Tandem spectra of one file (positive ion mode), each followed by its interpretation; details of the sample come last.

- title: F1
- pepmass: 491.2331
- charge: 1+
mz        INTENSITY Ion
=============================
70.0644   0.305     C4H8N+
104.0527  0.051     C4H10NS+
116.0704  0.192     C5H10NO2+
206.0999  0.064     C12H16NS+
213.1234  1.000     C10H17N2O3+
491.2340  0.037     C24H35N4O5S+ (precursor)
Annotation: Ion formula C24H35N4O5S+; adduct and structure open. Class: Polypeptides. tR 5.6 min.

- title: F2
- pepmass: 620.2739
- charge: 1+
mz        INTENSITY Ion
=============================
70.0645   0.347     C4H8N+
104.0529  0.043     C4H10NS+
116.0706  0.263     C5H10NO2+
120.0808  0.121     C8H10N+
167.0816  0.122     C8H11N2O2+
185.0922  0.207     C8H13N2O3+
217.1337  1.000     C13H17N2O+
233.0955  0.264
245.1286  0.285     C14H17N2O2+
261.0902  0.133
263.1395  0.194     C14H19N2O3+
331.9546  0.031
360.1914  0.540
393.9709  0.051
459.2063  0.036
475.9937  0.036
487.2006  0.116     C24H31N4O5S+
505.2114  0.138     C24H33N4O6S+
540.0057  0.102
602.2641  0.115     C29H40N5O7S+ (loss of H2O)
620.2734  0.578     C29H42N5O8S+ (precursor)
Annotation: Likely formula C29H41N5O8S ([M+H]+, ion C29H42N5O8S+). Class: Polypeptides. tR 5.6 min.
Chance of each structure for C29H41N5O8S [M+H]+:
  CSCCC(NC(=O)C(N)CCC(=O)O)C(=O)N1CCCC1C(=O)NC(Cc1ccccc1)C(=O)N1CCCC1C(=O)O (in silico) 0.23
  something else 0.77

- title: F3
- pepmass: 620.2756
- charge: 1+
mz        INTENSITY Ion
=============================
70.0645   0.398     C4H8N+
102.0543  0.032
116.0702  0.229     C5H10NO2+
120.0804  0.110     C8H10N+
167.0815  0.130     C8H11N2O2+
185.0917  0.220     C8H13N2O3+
217.1334  1.000     C13H17N2O+
233.0954  0.310
245.1283  0.288     C14H17N2O2+
261.0902  0.131
263.1388  0.187     C14H19N2O3+
360.1912  0.399
487.2006  0.081     C24H31N4O5S+
505.2101  0.098     C24H33N4O6S+
540.0056  0.050
602.2631  0.081     C29H40N5O7S+ (loss of H2O)
620.2732  0.459     C29H42N5O8S+ (precursor)
Annotation: Likely formula C29H41N5O8S ([M+H]+, ion C29H42N5O8S+). Class: Polypeptides. tR 5.7 min.
Chance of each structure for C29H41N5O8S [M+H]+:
  CSCCC(NC(=O)C(N)CCC(=O)O)C(=O)N1CCCC1C(=O)NC(Cc1ccccc1)C(=O)N1CCCC1C(=O)O (in silico) 0.23
  something else 0.77

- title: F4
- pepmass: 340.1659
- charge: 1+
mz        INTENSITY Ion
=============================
70.0649   0.033     C4H8N+
107.0491  0.233     C7H7O+
136.0642  0.058
177.1028  0.135     C10H13N2O+
219.1021  0.069     C13H15O3+
234.1246  0.680
340.1664  1.000     C19H22N3O3+ (precursor)
Annotation: Likely formula C19H21N3O3 ([M+H]+, ion C19H22N3O3+). tR 5.8 min.

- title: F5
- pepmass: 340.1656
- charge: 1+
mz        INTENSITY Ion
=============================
107.0495  0.181     C7H7O+
136.0629  0.049
149.1083  0.090
177.1025  0.187     C10H13N2O+
234.1237  0.696     C12H16N3O2+
340.1658  1.000     C19H22N3O3+ (precursor)
Annotation: Best ion formula, uncertain: C19H22N3O3+. tR 5.8 min.

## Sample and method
Organism: Burkholderia thailandensis
Mass spectrometer: impact II
Preparation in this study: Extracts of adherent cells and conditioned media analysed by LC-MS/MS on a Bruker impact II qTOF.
Material: bacterial culture extract
Strain: E264
Project: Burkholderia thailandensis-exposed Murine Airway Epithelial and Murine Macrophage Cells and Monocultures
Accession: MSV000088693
